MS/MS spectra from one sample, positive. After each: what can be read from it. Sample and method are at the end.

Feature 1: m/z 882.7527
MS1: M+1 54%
109.1026 12
120.0857 13
585.4835 100
586.4886 49
587.4887 16
597.4740 6
599.5006 47 C39H67O4+
600.5018 17
601.4787 6 C38H65O5+
865.7282 21 C56H97O6+
866.7063 9
866.7473 8
867.7333 5
882.7443 25 precursor
Assignment: Level 3: TG 53:6 | C56H96O6 | [M+NH4]+. Only the total of carbons and double bonds is known. Elutes at 482 s. Energy setting: 20.

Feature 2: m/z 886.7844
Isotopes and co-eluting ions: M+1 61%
263.2370 7 C18H31O+
587.5029 100 C38H67O4+
588.5100 38 C38H68O4+•
589.5200 87 C38H69O4+
590.5186 31
590.5409 15
591.5252 10
599.5024 8 C39H67O4+
601.5202 73 C39H69O4+
602.5199 28
603.5312 12 C39H71O4+
869.7562 10 C56H101O6+
870.7457 6
886.7829 37 precursor
Assignment: Level 3: TG 53:4 | C56H100O6 | [M+NH4]+. Elutes at 519 s. Energy setting: 20.

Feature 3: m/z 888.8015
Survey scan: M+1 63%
263.2364 8 C18H31O+
575.5047 14 C37H67O4+
576.5041 7
589.5182 100 C38H69O4+
590.5237 47
591.5322 78 C38H71O4+
592.5357 29
601.5179 72 C39H69O4+
602.5217 29
603.5301 25
604.5358 8
615.5388 13 C40H71O4+
871.7736 6 C56H103O6+
888.7985 37 precursor
Assignment: [M+NH4]+ of TG 53:3, C56H102O6 (rule-based lipid annotation). Elutes at 544 s. Energy setting: 20.

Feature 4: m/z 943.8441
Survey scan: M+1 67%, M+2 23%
211.1195 34 C11H17NO3+•
260.1981 8
598.4929 13
644.5770 15 C42H76O4+•
925.8123 7 C59H107NO6+•
941.8320 13
943.8473 100 precursor
Assignment: Ion formula C59H111N2O6+; adduct and structure open. This ion alone may not settle the call. Elutes at 564 s. Energy setting: 20.

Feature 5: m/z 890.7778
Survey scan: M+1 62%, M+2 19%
162.1313 9
263.1150 9
263.2390 15
573.4850 17 C37H65O4+
575.5003 100 C37H67O4+
576.5027 42
599.5049 91
600.5012 39
600.5291 14
601.5186 14 C39H69O4+
602.5143 10 C38H68NO4+
855.7405 68 C55H99O6+
856.7463 47 C55H100O6+•
857.7491 15
Assignment: Likely formula C55H100O7 ([M+NH4]+, ion C55H104NO7+). Likely class: Glycerolipids. Elutes at 422 s. Energy setting: 20.

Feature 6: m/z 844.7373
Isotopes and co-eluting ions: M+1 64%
109.1024 7
263.2368 8 C18H31O+
547.4722 100 C35H63O4+
548.4752 41
549.4632 6
549.4884 7 C35H65O4+
571.4728 8 C37H63O4+
575.5036 7 C37H67O4+
599.5048 53 C39H67O4+
600.5057 24
601.5135 6
827.7075 14 C53H95O6+
828.7161 9
844.7345 21 precursor
Assignment: triacylglycerol; TG 50:4; C53H94O6; [M+NH4]+. Elutes at 484 s. Energy setting: 20.

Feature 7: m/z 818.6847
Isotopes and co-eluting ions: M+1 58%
135.1180 4
147.1184 7
161.1353 8
175.1461 5
243.2113 5 C18H27+
285.2694 4
301.2877 5
383.2772 4
383.3661 100 C28H47+
384.3634 19
384.3773 19
385.3729 4
401.2833 7 C29H37O+
402.2863 5
Assignment: Formula C50H88O7, ion [M+NH4]+. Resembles Glucopyranoside, (3beta,24R)-ergost-5-en-3-yl, 6-hexadecanoate (CCCCCCCCCCCCCCCC(=O)OCC1OC(OC2CCC3(C)C(=CCC4C3CCC3(C)C(C(C)CCC(C)C(C)C)CCC43)C2)C(O)C(O)C1O) but not peak for peak; possibly an isomer. Chain, branch and double-bond positions are not determined. Belongs to Lipids and lipid-like molecules > Steroids and steroid derivatives. Elutes at 374 s. Energy setting: 20.

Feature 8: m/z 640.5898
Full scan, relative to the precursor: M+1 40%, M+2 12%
121.0929 4
135.1146 5
137.1173 9
267.2682 6 C18H35O+
339.2900 90 C21H39O3+
340.2831 8 C20H38NO3+
340.2945 16
341.3022 100
342.3085 16
605.5517 58 C39H73O4+
606.5563 35
607.5651 7
Assignment: Lipid: DG 18:0_18:1 (C39H74O5, [M+NH4]+). Elutes at 364 s. Energy setting: 20.

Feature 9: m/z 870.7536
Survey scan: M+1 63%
261.2209 10 C18H29O+
263.2374 9 C18H31O+
571.4753 7 C37H63O4+
573.4871 100 C37H65O4+
574.4872 44
575.5035 43 C37H67O4+
576.5046 17
597.4885 36 C39H65O4+
598.4877 15
599.5024 47 C39H67O4+
600.5084 21
853.7291 18 C55H97O6+
854.7322 12 C55H98O6+•
870.7501 36 precursor
Assignment: triacylglycerol; TG 52:5; C55H96O6; [M+NH4]+. Elutes at 489 s. Energy setting: 20.

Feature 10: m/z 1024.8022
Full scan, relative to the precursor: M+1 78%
237.2130 6
239.2365 27 C16H31O+
240.2291 3
240.2388 4
313.2663 6
313.2792 9
314.2744 5
337.2744 13 C21H37O3+
397.2588 9 C22H37O6+
415.2710 100 C22H39O7+
416.2715 19
575.4954 9
576.5109 8
1024.8121 7 precursor
Assignment: Likely formula C59H106O12 ([M+NH4]+, ion C59H110NO12+). Likely class: Organooxygen compounds. Elutes at 398 s. Energy setting: 20.
Candidates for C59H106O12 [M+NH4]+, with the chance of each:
  CCCCCC=CCC=CCCCCCCCC(=O)OCC(COC1OC(C(=O)O)C(O)C(O)C1OC(=O)CCCCCCCCCCCCCCC)OC(=O)CCCCCCCCCCCCCCC 0.50
  CCCCCC=CCC=CCCCCCCCC(=O)OC(COC(=O)CCCCCCCCCCCCCCC)COC1OC(C(=O)O)C(O)C(O)C1OC(=O)CCCCCCCCCCCCCCC (in silico) 0.03
  something else 0.47

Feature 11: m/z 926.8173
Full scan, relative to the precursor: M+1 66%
123.1153 4
263.2365 7 C18H31O+
599.5028 60 C39H67O4+
600.5055 32
601.5121 10
627.5346 7 C41H71O4+
628.5254 4
629.5493 100 C41H73O4+
630.5522 54
631.5569 14
909.7921 17 C59H105O6+
910.7935 14 C59H106O6+•
911.7934 4
926.8188 40 precursor
Assignment: triacylglycerol; TG 56:5; C59H104O6; [M+NH4]+. Sum composition; the individual chains are not resolved. Elutes at 540 s. Energy setting: 20.

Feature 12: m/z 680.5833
109.1058 6
265.2526 5 C18H33O+
381.2977 100 C23H41O4+
382.3055 22
603.5420 24
604.5406 5
Assignment: Ion formula C41H78NO6+; adduct and structure open. Likely class: Glycerolipids. Elutes at 365 s. Energy setting: 20.

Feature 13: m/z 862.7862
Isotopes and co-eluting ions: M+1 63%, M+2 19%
121.0870 5 C5H13O3+
263.2298 11
563.4959 11
564.4899 10
565.5214 93 C36H69O4+
566.5205 31
575.5037 100 C37H67O4+
576.5062 35
577.5009 19
589.5200 94 C38H69O4+
590.5165 42 C37H68NO4+
591.5077 8
591.5372 6 C38H71O4+
862.7871 36 precursor
Assignment: Ion formula C54H104NO6+; adduct and structure open. Likely class: Glycerolipids. Elutes at 541 s. Energy setting: 20.

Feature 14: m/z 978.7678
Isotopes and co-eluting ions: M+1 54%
313.2770 3
551.4651 11 C34H63O5+
551.5022 100 C35H67O4+
552.4567 4
552.5062 47
553.4903 4
553.5178 3 C35H69O4+
Assignment: *OCC(COP(=O)(O)OCC(CO)O*)O* with * = 3 chains, 48:0 in total, C54H105O11P, [M+NH4]+ (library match). Elutes at 388 s. Energy setting: 20.

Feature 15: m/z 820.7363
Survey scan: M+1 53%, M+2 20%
109.1019 16 C8H13+
211.2126 7
263.2382 11 C18H31O+
521.4546 7 C33H61O4+
523.4693 81 C33H63O4+
524.4747 25
547.4727 99 C35H63O4+
548.4774 41
549.4763 5
575.5032 100 C37H67O4+
576.5073 43
577.5106 6
603.5317 5 C39H71O4+
820.7341 29 precursor
Assignment: triacylglycerol; TG 48:2; C51H94O6; [M+NH4]+. Elutes at 499 s. Energy setting: 20.

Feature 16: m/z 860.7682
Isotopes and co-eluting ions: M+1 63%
561.4902 29 C36H65O4+
562.4955 14
563.5062 56 C36H67O4+
564.4929 12
564.5148 17
575.4993 34
576.5049 20
577.5186 21 C37H69O4+
587.5014 100 C38H67O4+
588.4863 10
588.5075 29
601.5141 14
603.5313 14 C39H71O4+
860.7711 36 precursor
Assignment: Level 3: TG 51:3 | C54H98O6 | [M+NH4]+. Only the total of carbons and double bonds is known. Elutes at 517 s. Energy setting: 20.

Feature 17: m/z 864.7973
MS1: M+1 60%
265.2530 6 C18H33O+
565.5186 76 C36H69O4+
565.8828 7
566.5277 28
577.5196 81 C37H69O4+
578.4921 7
578.5253 49
579.5398 6
580.5845 5
591.5341 100 C38H71O4+
592.5239 21
592.5483 19
593.5510 7
864.8091 11 precursor
Assignment: Level 3: TG 51:1 | C54H102O6 | [M+NH4]+. Elutes at 563 s. Energy setting: 20.

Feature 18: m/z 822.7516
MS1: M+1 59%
211.2125 3
523.4761 13
524.4673 4 C32H62NO4+
549.4886 100 C35H65O4+
550.4895 40
551.5001 44 C35H67O4+
552.5038 12
577.5187 13 C37H69O4+
578.5238 5
822.7429 13
Assignment: triacylglycerol; TG 48:1; C51H96O6; [M+NH4]+. Elutes at 520 s. Energy setting: 20.

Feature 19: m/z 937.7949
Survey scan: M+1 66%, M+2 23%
107.0859 29 C8H11+
123.1218 75
139.1478 25 C10H19+
257.1624 34
580.2996 35
597.4797 25
599.5432 23
601.5411 32 C36H73O6+
672.6335 18
718.3685 28
862.7653 29 C57H100NO4+
879.7235 27 C55H95N2O6+
898.7842 100 C57H104NO6+
Assignment: Ion formula C59H105N2O6+; adduct and structure open. This ion alone may not settle the call. Elutes at 496 s. Energy setting: 20.

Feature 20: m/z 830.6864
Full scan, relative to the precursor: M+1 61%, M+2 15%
123.1115 6
135.1180 6
147.1040 6
147.1207 8
159.1118 7
159.1221 5
161.1321 13 C12H17+
213.1655 6
257.2342 7
297.2568 21 C22H33+
395.3672 100 C29H47+
396.3600 12
396.3730 32
401.2920 15
Assignment: [M+NH4]+ of C51H88O7; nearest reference CCCCCCCCCCCCCCCC(=O)OCC1OC(OC2CCC3(C)C(=CCC4C3CCC3(C)C(C(C)C=CC(CC)C(C)C)CCC43)C2)C(O)C(O)C1O, or a close isomer. Chain, branch and double-bond positions are not determined. Belongs to Lipids and lipid-like molecules > Steroids and steroid derivatives. Elutes at 365 s. Energy setting: 20.

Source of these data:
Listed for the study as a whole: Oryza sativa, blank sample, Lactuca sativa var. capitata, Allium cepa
MS platform: Waters Xevo G2 Q-Tof
This injection: tissue: seed; organism: Zea mays subsp. Mays
Data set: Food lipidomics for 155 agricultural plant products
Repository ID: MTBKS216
